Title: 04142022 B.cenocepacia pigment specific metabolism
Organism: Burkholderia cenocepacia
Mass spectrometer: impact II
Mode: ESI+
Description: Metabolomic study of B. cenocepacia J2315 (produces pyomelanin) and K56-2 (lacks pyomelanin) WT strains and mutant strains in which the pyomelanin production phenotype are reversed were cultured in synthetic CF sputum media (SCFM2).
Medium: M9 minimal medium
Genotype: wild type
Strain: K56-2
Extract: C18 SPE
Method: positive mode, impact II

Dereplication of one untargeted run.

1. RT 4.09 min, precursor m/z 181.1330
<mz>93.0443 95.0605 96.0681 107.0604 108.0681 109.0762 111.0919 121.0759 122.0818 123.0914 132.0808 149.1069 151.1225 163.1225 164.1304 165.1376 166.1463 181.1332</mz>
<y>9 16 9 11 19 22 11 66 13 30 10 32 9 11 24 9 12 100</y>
<ion>"C5H5N2+ loss of C5H12O" "C5H7N2+ loss of C5H10O" "" "C6H7N2+ loss of C4H10O" "" "C6H9N2+ loss of C4H8O" "C6H11N2+ loss of C4H6O" "C7H9N2+ loss of C3H8O" "" "C7H11N2+ loss of C3H6O" "C9H10N+ loss of CH7NO" "C9H13N2+ loss of CH4O" "C9H15N2+ loss of CH2O" "C10H15N2+ loss of H2O" "" "" "" "C10H17N2O+ precursor"</ion>
ID: Ion formula C10H17N2O+; adduct and structure open. (p = 0.99)

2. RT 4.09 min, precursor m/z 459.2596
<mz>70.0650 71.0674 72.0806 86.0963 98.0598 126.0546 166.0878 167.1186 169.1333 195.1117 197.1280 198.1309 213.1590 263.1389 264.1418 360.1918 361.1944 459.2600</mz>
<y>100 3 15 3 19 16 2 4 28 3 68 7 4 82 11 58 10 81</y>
<ion>"C4H8N+" "" "C4H10N+" "" "C5H8NO+" "C6H8NO2+" "" "" "C9H17N2O+" "" "C10H17N2O2+" "" "" "C14H19N2O3+" "" "C19H26N3O4+ loss of C5H9NO" "" "C24H35N4O5+ precursor"</ion>
ID: Ion C24H35N4O5+, likely [M+H]+ of C24H34N4O5; structure open. (p = 1.00).
Possible structures for C24H34N4O5 [M+H]+ (probability): CC(C)C(N)C(=O)N1CCCC1C(=O)N1CCCC1C(=O)NC(Cc1ccccc1)C(=O)O (in silico): 22% | other: 78%

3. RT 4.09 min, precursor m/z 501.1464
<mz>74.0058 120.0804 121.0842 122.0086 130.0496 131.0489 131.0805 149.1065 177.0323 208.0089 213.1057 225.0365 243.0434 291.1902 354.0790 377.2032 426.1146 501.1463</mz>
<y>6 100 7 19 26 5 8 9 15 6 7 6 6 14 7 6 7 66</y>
<ion>"C2H4NS+" "C8H10N+" "" "" "C5H8NO3+" "C9H7O+" "C5H11N2O2+" "C9H13N2+" "" "C6H10NO3S2+" "C10H17N2OS+" "" "" "" "" "" "C18H24N3O5S2+ loss of C2H5NO2" "C20H29N4O7S2+ precursor"</ion>
ID: Ion C20H29N4O7S2+, likely [M+H]+ of C20H28N4O7S2; structure open. (p = 0.93).
Possible structures for C20H28N4O7S2 [M+H]+ (probability): CSSCC(NC(=O)CCC(NC(=O)C(N)Cc1ccccc1)C(=O)O)C(=O)NCC(=O)O (in silico): 13% | other: 87%

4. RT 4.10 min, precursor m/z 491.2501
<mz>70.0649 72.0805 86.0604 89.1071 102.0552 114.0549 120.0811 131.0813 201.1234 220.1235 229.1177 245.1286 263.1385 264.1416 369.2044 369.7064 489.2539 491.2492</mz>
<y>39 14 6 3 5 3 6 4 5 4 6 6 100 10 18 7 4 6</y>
<ion>"C4H8N+" "C4H10N+" "C4H8NO+" "" "C4H8NO2+" "" "C8H10N+" "" "C9H17N2O3+" "" "C10H17N2O4+" "C14H17N2O2+" "C14H19N2O3+" "" "" "" "" "C24H35N4O7+ precursor"</ion>
ID: Ion C24H35N4O7+, likely [M+H]+ of C24H34N4O7; structure open. Class: Carboxylic acids and derivatives. (p = 0.97).
Possible structures for C24H34N4O7 [M+H]+ (probability): CC(C)C(N)C(=O)NC(CCC(=O)O)C(=O)N1CCCC1C(=O)NC(Cc1ccccc1)C(=O)O (in silico): 21% | other: 79%

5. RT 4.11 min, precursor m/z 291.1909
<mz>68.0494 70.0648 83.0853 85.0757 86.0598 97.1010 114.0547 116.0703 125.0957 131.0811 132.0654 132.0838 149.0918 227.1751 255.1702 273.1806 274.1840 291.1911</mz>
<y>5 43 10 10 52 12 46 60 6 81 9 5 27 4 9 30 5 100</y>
<ion>"C4H6N+" "C4H8N+" "C6H11+" "C4H9N2+" "C4H8NO+" "C7H13+" "C5H8NO2+" "C5H10NO2+" "C8H13O+" "C5H11N2O2+" "C5H10NO3+" "" "C5H13N2O3+" "C12H23N2O2+ loss of CH2O2 + H2O" "C13H23N2O3+ loss of 2 H2O" "C13H25N2O4+ loss of H2O" "" "C13H27N2O5+ precursor"</ion>
ID: Ion formula C13H27N2O5+; adduct and structure open. (p = 0.99)

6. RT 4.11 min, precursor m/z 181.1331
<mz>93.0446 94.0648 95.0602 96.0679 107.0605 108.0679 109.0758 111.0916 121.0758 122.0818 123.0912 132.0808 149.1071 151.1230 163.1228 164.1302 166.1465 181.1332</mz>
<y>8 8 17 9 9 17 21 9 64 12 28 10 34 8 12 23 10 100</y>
<ion>"C5H5N2+ loss of C5H12O" "C6H8N+ loss of C4H9NO" "C5H7N2+ loss of C5H10O" "" "C6H7N2+ loss of C4H10O" "" "C6H9N2+ loss of C4H8O" "C6H11N2+ loss of C4H6O" "C7H9N2+ loss of C3H8O" "" "C7H11N2+ loss of C3H6O" "C9H10N+ loss of CH7NO" "C9H13N2+ loss of CH4O" "C9H15N2+ loss of CH2O" "C10H15N2+ loss of H2O" "" "" "C10H17N2O+ precursor"</ion>
ID: Ion formula C10H17N2O+; adduct and structure open. (p = 0.99)

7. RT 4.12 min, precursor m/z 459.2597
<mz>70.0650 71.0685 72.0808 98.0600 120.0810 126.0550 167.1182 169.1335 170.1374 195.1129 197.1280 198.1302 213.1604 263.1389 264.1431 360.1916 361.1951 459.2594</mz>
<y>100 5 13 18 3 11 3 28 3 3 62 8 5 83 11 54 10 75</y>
<ion>"C4H8N+" "" "C4H10N+" "C5H8NO+" "" "C6H8NO2+" "" "C9H17N2O+" "" "" "C10H17N2O2+" "" "C11H21N2O2+" "C14H19N2O3+" "" "C19H26N3O4+ loss of C5H9NO" "" "C24H35N4O5+ precursor"</ion>
ID: Ion C24H35N4O5+, likely [M+H]+ of C24H34N4O5; structure open. (p = 1.00).
Possible structures for C24H34N4O5 [M+H]+ (probability): CC(C)C(N)C(=O)N1CCCC1C(=O)N1CCCC1C(=O)NC(Cc1ccccc1)C(=O)O (in silico): 22% | other: 78%

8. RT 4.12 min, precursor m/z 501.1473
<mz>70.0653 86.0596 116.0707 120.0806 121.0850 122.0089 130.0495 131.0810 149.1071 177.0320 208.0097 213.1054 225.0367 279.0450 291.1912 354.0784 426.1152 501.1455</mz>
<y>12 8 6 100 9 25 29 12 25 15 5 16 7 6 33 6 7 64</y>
<ion>"C4H8N+" "C4H8NO+" "C5H10NO2+" "C8H10N+" "" "" "C5H8NO3+" "C5H11N2O2+" "C9H13N2+" "C5H9N2O3S+" "C6H10NO3S2+" "C10H17N2OS+" "" "" "" "" "C18H24N3O5S2+ loss of C2H5NO2" "C20H29N4O7S2+ precursor"</ion>
ID: Ion C20H29N4O7S2+, likely [M+H]+ of C20H28N4O7S2; structure open. (p = 0.91).
Possible structures for C20H28N4O7S2 [M+H]+ (probability): CSSCC(NC(=O)CCC(NC(=O)C(N)Cc1ccccc1)C(=O)O)C(=O)NCC(=O)O (in silico): 13% | other: 87%

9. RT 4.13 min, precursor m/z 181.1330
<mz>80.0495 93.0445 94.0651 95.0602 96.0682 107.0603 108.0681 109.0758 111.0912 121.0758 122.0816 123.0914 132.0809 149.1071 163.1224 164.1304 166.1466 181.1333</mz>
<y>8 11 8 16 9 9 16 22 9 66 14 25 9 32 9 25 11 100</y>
<ion>"C5H6N+" "C5H5N2+ loss of C5H12O" "C6H8N+ loss of C4H9NO" "C5H7N2+ loss of C5H10O" "" "C6H7N2+ loss of C4H10O" "" "C6H9N2+ loss of C4H8O" "C6H11N2+ loss of C4H6O" "C7H9N2+ loss of C3H8O" "" "C7H11N2+ loss of C3H6O" "C9H10N+ loss of CH7NO" "C9H13N2+ loss of CH4O" "C10H15N2+ loss of H2O" "" "" "C10H17N2O+ precursor"</ion>
ID: Ion formula C10H17N2O+; adduct and structure open. (p = 0.99)

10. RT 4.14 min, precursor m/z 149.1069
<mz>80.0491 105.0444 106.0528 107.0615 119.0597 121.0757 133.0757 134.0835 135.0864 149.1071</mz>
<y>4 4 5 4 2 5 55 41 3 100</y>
<ion>"C5H6N+ loss of C4H7N" "C6H5N2+ loss of C3H8" "" "C6H7N2+ loss of C3H6" "C7H7N2+ loss of C2H6" "C7H9N2+ loss of C2H4" "C8H9N2+ loss of CH4" "" "" "C9H13N2+ precursor"</ion>
ID: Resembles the [M+H]+ spectrum of 2,3-Diethylpyrazine (CCc1nccnc1CC, m/z 137.1073); the precursor differs by +C. That gives C9H12N2 ([M+H]+). Possibly an in-source product of 6.

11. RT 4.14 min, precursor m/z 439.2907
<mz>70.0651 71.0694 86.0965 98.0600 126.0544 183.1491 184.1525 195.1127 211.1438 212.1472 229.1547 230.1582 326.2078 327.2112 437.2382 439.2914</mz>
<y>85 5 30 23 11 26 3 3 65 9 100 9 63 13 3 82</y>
<ion>"C4H8N+" "" "C5H12N+" "C5H8NO+" "C6H8NO2+" "C10H19N2O+" "" "" "C11H19N2O2+" "" "C11H21N2O3+" "" "C16H28N3O4+" "" "" "C22H39N4O5+ precursor"</ion>
ID: Ion C22H39N4O5+, likely [M+H]+ of C22H38N4O5; structure open. Class: Polypeptides. (p = 0.99).
Possible structures for C22H38N4O5 [M+H]+ (probability): CC(C)CC(N)C(=O)N1CCCC1C(=O)N1CCCC1C(=O)NC(CC(C)C)C(=O)O: 4% | CCC(C)C(NC(=O)C1CCCN1C(=O)C1CCCN1C(=O)C(N)CC(C)C)C(=O)O (in silico): 4% | CCC(C)C(N)C(=O)N1CCCC1C(=O)N1CCCC1C(=O)NC(C(=O)O)C(C)CC (in silico): 3% | CCC(C)C(N)C(=O)N1CCCC1C(=O)N1CCCC1C(=O)NC(CC(C)C)C(=O)O (in silico): 3% | other: 86%

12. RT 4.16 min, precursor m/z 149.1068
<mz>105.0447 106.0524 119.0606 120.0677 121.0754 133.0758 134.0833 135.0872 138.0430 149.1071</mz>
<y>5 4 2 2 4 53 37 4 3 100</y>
<ion>"C6H5N2+ loss of C3H8" "" "" "" "C7H9N2+ loss of C2H4" "C8H9N2+ loss of CH4" "" "" "" "C9H13N2+ precursor"</ion>
ID: Ion formula C9H13N2+; adduct and structure open. (p = 0.99) May be an in-source fragment of 6.

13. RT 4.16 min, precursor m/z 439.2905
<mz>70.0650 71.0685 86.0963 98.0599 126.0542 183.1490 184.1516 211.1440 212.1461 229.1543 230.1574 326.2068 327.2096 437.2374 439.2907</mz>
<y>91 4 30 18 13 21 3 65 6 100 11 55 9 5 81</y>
<ion>"C4H8N+" "" "C5H12N+" "C5H8NO+" "C6H8NO2+" "C10H19N2O+" "" "C11H19N2O2+" "" "C11H21N2O3+" "" "C16H28N3O4+" "" "" "C22H39N4O5+ precursor"</ion>
ID: Ion C22H39N4O5+, likely [M+H]+ of C22H38N4O5; structure open. (p = 0.99).
Possible structures for C22H38N4O5 [M+H]+ (probability): CC(C)CC(N)C(=O)N1CCCC1C(=O)N1CCCC1C(=O)NC(CC(C)C)C(=O)O: 4% | CCC(C)C(NC(=O)C1CCCN1C(=O)C1CCCN1C(=O)C(N)CC(C)C)C(=O)O (in silico): 4% | CCC(C)C(N)C(=O)N1CCCC1C(=O)N1CCCC1C(=O)NC(C(=O)O)C(C)CC (in silico): 3% | CCC(C)C(N)C(=O)N1CCCC1C(=O)N1CCCC1C(=O)NC(CC(C)C)C(=O)O (in silico): 3% | other: 86%

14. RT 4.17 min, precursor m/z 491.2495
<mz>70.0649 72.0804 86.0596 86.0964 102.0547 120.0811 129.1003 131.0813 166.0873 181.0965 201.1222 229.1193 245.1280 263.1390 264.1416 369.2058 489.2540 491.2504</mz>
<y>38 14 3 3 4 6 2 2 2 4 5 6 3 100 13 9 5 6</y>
<ion>"C4H8N+" "C4H10N+" "" "" "C4H8NO2+" "C8H10N+" "" "" "" "C9H13N2O2+" "C9H17N2O3+" "C10H17N2O4+" "" "C14H19N2O3+" "" "" "" "C24H35N4O7+ precursor"</ion>
ID: Ion C24H35N4O7+, likely [M+H]+ of C24H34N4O7; structure open. (p = 0.99).
Possible structures for C24H34N4O7 [M+H]+ (probability): CC(C)C(N)C(=O)NC(CCC(=O)O)C(=O)N1CCCC1C(=O)NC(Cc1ccccc1)C(=O)O (in silico): 21% | other: 79%

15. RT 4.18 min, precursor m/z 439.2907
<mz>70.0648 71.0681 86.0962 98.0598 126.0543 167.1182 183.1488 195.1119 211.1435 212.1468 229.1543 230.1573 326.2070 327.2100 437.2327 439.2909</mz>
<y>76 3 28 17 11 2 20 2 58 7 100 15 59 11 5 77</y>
<ion>"C4H8N+" "" "C5H12N+" "C5H8NO+" "C6H8NO2+" "" "C10H19N2O+" "" "C11H19N2O2+" "" "C11H21N2O3+" "" "C16H28N3O4+" "" "" "C22H39N4O5+ precursor"</ion>
ID: Ion C22H39N4O5+, likely [M+H]+ of C22H38N4O5; structure open. (p = 0.99).
Possible structures for C22H38N4O5 [M+H]+ (probability): CC(C)CC(N)C(=O)N1CCCC1C(=O)N1CCCC1C(=O)NC(CC(C)C)C(=O)O: 4% | CCC(C)C(NC(=O)C1CCCN1C(=O)C1CCCN1C(=O)C(N)CC(C)C)C(=O)O (in silico): 4% | CCC(C)C(N)C(=O)N1CCCC1C(=O)N1CCCC1C(=O)NC(C(=O)O)C(C)CC (in silico): 3% | CCC(C)C(N)C(=O)N1CCCC1C(=O)N1CCCC1C(=O)NC(CC(C)C)C(=O)O (in silico): 3% | other: 86%

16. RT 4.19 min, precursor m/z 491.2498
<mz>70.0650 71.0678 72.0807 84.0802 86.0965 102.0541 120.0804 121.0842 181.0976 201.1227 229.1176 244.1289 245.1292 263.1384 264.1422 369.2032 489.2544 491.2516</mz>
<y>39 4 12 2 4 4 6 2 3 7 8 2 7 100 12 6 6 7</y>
<ion>"C4H8N+" "" "C4H10N+" "" "" "C4H8NO2+" "C8H10N+" "" "" "C9H17N2O3+" "C10H17N2O4+" "" "C14H17N2O2+" "C14H19N2O3+" "" "" "" "C24H35N4O7+ precursor"</ion>
ID: Ion C24H35N4O7+, likely [M+H]+ of C24H34N4O7; structure open. Class: Carboxylic acids and derivatives. (p = 0.99).
Possible structures for C24H34N4O7 [M+H]+ (probability): CC(C)C(N)C(=O)NC(CCC(=O)O)C(=O)N1CCCC1C(=O)NC(Cc1ccccc1)C(=O)O (in silico): 21% | other: 79%

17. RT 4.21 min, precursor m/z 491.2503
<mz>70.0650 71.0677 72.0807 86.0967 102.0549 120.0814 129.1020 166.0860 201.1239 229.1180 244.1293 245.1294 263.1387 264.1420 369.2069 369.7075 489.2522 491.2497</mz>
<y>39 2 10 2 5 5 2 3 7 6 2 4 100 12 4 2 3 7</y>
<ion>"C4H8N+" "" "C4H10N+" "" "C4H8NO2+" "C8H10N+" "" "" "C9H17N2O3+" "C10H17N2O4+" "" "" "C14H19N2O3+" "" "" "" "" "C24H35N4O7+ precursor"</ion>
ID: Ion C24H35N4O7+, likely [M+H]+ of C24H34N4O7; structure open. (p = 0.99).
Possible structures for C24H34N4O7 [M+H]+ (probability): CC(C)C(N)C(=O)NC(CCC(=O)O)C(=O)N1CCCC1C(=O)NC(Cc1ccccc1)C(=O)O (in silico): 21% | other: 79%

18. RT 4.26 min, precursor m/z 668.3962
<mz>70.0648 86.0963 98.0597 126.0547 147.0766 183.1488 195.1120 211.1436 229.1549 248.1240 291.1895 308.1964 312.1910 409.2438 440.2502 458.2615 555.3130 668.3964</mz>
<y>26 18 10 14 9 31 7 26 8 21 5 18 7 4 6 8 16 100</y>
<ion>"C4H8N+" "C5H12N+" "C5H8NO+" "C6H8NO2+" "C5H11N2O3+" "C10H19N2O+" "C10H15N2O2+" "C11H19N2O2+" "C11H21N2O3+" "" "" "C16H26N3O3+" "" "" "C20H34N5O6+" "" "" "C31H54N7O9+ precursor"</ion>
ID: Ion C31H54N7O9+, likely [M+H]+ of C31H53N7O9; structure open. Class: Polypeptides. (p = 0.93)

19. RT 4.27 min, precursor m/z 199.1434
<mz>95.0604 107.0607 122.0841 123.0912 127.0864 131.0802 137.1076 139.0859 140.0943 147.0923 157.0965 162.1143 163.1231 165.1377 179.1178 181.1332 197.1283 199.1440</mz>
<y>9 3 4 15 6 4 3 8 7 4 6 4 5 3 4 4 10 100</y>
<ion>"C5H7N2+" "C6H7N2+ loss of C4H12O2" "" "C7H11N2+ loss of C3H8O2" "C6H11N2O+ loss of C4H8O" "C5H11N2O2+ loss of C5H8" "C8H13N2+ loss of C2H6O2" "C7H11N2O+ loss of C3H8O" "" "C9H11N2+ loss of CH8O2" "C7H13N2O2+ loss of C3H6" "" "C10H15N2+ loss of 2 H2O" "" "" "C10H17N2O+ loss of H2O" "" "C10H19N2O2+ precursor"</ion>
ID: Best ion formula, uncertain: C10H19N2O2+. (p = 0.69)

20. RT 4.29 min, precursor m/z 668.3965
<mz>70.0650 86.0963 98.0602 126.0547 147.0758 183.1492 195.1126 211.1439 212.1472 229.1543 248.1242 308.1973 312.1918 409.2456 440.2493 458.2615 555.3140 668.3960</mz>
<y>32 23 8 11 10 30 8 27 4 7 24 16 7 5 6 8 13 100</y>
<ion>"C4H8N+" "C5H12N+" "C5H8NO+" "C6H8NO2+" "C5H11N2O3+" "C10H19N2O+" "C10H15N2O2+" "C11H19N2O2+" "" "C11H21N2O3+" "" "C16H26N3O3+" "" "" "" "" "" "C31H54N7O9+ precursor"</ion>
ID: Ion C31H54N7O9+, likely [M+H]+ of C31H53N7O9; structure open. (p = 0.92)

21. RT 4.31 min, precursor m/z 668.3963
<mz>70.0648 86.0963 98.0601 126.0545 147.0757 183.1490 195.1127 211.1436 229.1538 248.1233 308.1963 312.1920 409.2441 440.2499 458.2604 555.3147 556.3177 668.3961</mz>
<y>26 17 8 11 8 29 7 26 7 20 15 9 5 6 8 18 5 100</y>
<ion>"C4H8N+" "C5H12N+" "C5H8NO+" "C6H8NO2+" "C5H11N2O3+" "C10H19N2O+" "C10H15N2O2+" "C11H19N2O2+" "C11H21N2O3+" "C9H18N3O5+" "C16H26N3O3+" "" "" "" "" "" "" "C31H54N7O9+ precursor"</ion>
ID: Ion C31H54N7O9+, likely [M+H]+ of C31H53N7O9; structure open. (p = 0.92)

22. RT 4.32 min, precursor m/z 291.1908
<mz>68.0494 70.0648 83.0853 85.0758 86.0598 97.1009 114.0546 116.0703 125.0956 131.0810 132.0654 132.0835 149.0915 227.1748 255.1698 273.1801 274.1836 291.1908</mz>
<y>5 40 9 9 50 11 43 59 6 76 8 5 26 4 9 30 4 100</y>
<ion>"C4H6N+" "C4H8N+" "C6H11+" "C4H9N2+" "C4H8NO+" "C7H13+" "C5H8NO2+" "C5H10NO2+" "C8H13O+" "C5H11N2O2+" "C5H10NO3+" "" "C5H13N2O3+" "C12H23N2O2+ loss of CH2O2 + H2O" "C13H23N2O3+ loss of 2 H2O" "C13H25N2O4+ loss of H2O" "" "C13H27N2O5+ precursor"</ion>
ID: Ion formula C13H27N2O5+; adduct and structure open. (p = 0.99)

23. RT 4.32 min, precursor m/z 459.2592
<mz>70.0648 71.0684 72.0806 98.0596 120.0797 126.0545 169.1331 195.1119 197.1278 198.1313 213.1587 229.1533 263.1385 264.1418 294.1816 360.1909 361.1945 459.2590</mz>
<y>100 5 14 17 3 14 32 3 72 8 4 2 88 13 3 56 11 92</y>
<ion>"C4H8N+" "" "C4H10N+" "C5H8NO+" "" "C6H8NO2+" "C9H17N2O+" "" "C10H17N2O2+" "" "C11H21N2O2+" "" "C14H19N2O3+" "" "" "C19H26N3O4+ loss of C5H9NO" "" "C24H35N4O5+ precursor"</ion>
ID: Ion C24H35N4O5+, likely [M+H]+ of C24H34N4O5; structure open. (p = 1.00).
Possible structures for C24H34N4O5 [M+H]+ (probability): CC(C)C(N)C(=O)N1CCCC1C(=O)N1CCCC1C(=O)NC(Cc1ccccc1)C(=O)O (in silico): 22% | other: 78%

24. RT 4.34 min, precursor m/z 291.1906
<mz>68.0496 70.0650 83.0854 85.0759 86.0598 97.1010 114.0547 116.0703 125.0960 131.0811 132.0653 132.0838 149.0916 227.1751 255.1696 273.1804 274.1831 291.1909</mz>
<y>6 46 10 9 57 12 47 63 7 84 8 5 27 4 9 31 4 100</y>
<ion>"C4H6N+" "C4H8N+" "C6H11+" "C4H9N2+" "C4H8NO+" "C7H13+" "C5H8NO2+" "C5H10NO2+" "C8H13O+" "C5H11N2O2+" "C5H10NO3+" "" "C5H13N2O3+" "C12H23N2O2+ loss of CH2O2 + H2O" "C13H23N2O3+ loss of 2 H2O" "C13H25N2O4+ loss of H2O" "" "C13H27N2O5+ precursor"</ion>
ID: Ion formula C13H27N2O5+; adduct and structure open. (p = 0.99)

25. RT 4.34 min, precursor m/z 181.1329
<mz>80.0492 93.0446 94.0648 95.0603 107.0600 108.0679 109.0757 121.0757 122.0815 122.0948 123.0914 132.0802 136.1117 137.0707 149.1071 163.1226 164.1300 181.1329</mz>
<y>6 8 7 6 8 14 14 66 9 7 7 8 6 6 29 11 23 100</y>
<ion>"C5H6N+" "C5H5N2+ loss of C5H12O" "C6H8N+ loss of C4H9NO" "C5H7N2+ loss of C5H10O" "C6H7N2+ loss of C4H10O" "" "C6H9N2+ loss of C4H8O" "C7H9N2+ loss of C3H8O" "" "" "C7H11N2+ loss of C3H6O" "C9H10N+ loss of CH7NO" "C9H14N+ loss of CH3NO" "C7H9N2O+ loss of C3H8" "C9H13N2+ loss of CH4O" "C10H15N2+ loss of H2O" "" "C10H17N2O+ precursor"</ion>
ID: Ion formula C10H17N2O+; adduct and structure open. (p = 0.99)

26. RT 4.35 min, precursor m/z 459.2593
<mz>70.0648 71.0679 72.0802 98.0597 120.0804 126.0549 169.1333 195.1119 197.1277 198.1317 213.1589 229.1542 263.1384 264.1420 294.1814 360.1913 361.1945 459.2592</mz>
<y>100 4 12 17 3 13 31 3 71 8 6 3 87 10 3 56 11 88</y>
<ion>"C4H8N+" "" "C4H10N+" "C5H8NO+" "" "C6H8NO2+" "C9H17N2O+" "" "C10H17N2O2+" "" "C11H21N2O2+" "" "C14H19N2O3+" "" "" "C19H26N3O4+ loss of C5H9NO" "" "C24H35N4O5+ precursor"</ion>
ID: Ion C24H35N4O5+, likely [M+H]+ of C24H34N4O5; structure open. Class: Polypeptides. (p = 1.00).
Possible structures for C24H34N4O5 [M+H]+ (probability): CC(C)C(N)C(=O)N1CCCC1C(=O)N1CCCC1C(=O)NC(Cc1ccccc1)C(=O)O (in silico): 22% | other: 78%

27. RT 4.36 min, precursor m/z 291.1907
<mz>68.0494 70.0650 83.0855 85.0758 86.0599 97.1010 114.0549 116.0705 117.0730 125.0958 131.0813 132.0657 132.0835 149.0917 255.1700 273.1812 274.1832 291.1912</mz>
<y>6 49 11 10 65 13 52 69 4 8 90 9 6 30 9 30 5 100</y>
<ion>"C4H6N+" "C4H8N+" "C6H11+" "C4H9N2+" "C4H8NO+" "C7H13+" "C5H8NO2+" "C5H10NO2+" "" "C8H13O+" "C5H11N2O2+" "C5H10NO3+" "" "C5H13N2O3+" "C13H23N2O3+ loss of 2 H2O" "C13H25N2O4+ loss of H2O" "" "C13H27N2O5+ precursor"</ion>
ID: Ion C13H27N2O5+, likely [M+H]+ of C13H26N2O5; structure open. (p = 0.97).
Possible structures for C13H26N2O5 [M+H]+ (probability): CCCCCC(O)CC(=O)N(O)CCCC(N)C(=O)O (in silico): 16% | other: 84%

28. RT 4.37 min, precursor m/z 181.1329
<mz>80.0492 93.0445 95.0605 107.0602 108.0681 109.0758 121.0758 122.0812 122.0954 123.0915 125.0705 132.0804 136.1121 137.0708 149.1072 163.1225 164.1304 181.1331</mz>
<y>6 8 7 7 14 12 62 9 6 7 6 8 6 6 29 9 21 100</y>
<ion>"C5H6N+" "C5H5N2+ loss of C5H12O" "C5H7N2+ loss of C5H10O" "C6H7N2+ loss of C4H10O" "" "C6H9N2+ loss of C4H8O" "C7H9N2+ loss of C3H8O" "" "C8H12N+ loss of C2H5NO" "C7H11N2+ loss of C3H6O" "C6H9N2O+ loss of C4H8" "C9H10N+ loss of CH7NO" "C9H14N+ loss of CH3NO" "C7H9N2O+ loss of C3H8" "C9H13N2+ loss of CH4O" "C10H15N2+ loss of H2O" "" "C10H17N2O+ precursor"</ion>
ID: Ion formula C10H17N2O+; adduct and structure open. (p = 0.99)

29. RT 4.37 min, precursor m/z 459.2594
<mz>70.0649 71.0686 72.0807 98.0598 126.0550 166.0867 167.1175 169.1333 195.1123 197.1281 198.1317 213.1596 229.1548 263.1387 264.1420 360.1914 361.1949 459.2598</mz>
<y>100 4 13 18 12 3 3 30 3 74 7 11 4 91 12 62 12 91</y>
<ion>"C4H8N+" "" "C4H10N+" "C5H8NO+" "C6H8NO2+" "" "" "C9H17N2O+" "" "C10H17N2O2+" "" "C11H21N2O2+" "" "C14H19N2O3+" "" "C19H26N3O4+ loss of C5H9NO" "" "C24H35N4O5+ precursor"</ion>
ID: Ion C24H35N4O5+, likely [M+H]+ of C24H34N4O5; structure open. (p = 1.00).
Possible structures for C24H34N4O5 [M+H]+ (probability): CC(C)C(N)C(=O)N1CCCC1C(=O)N1CCCC1C(=O)NC(Cc1ccccc1)C(=O)O (in silico): 22% | other: 78%
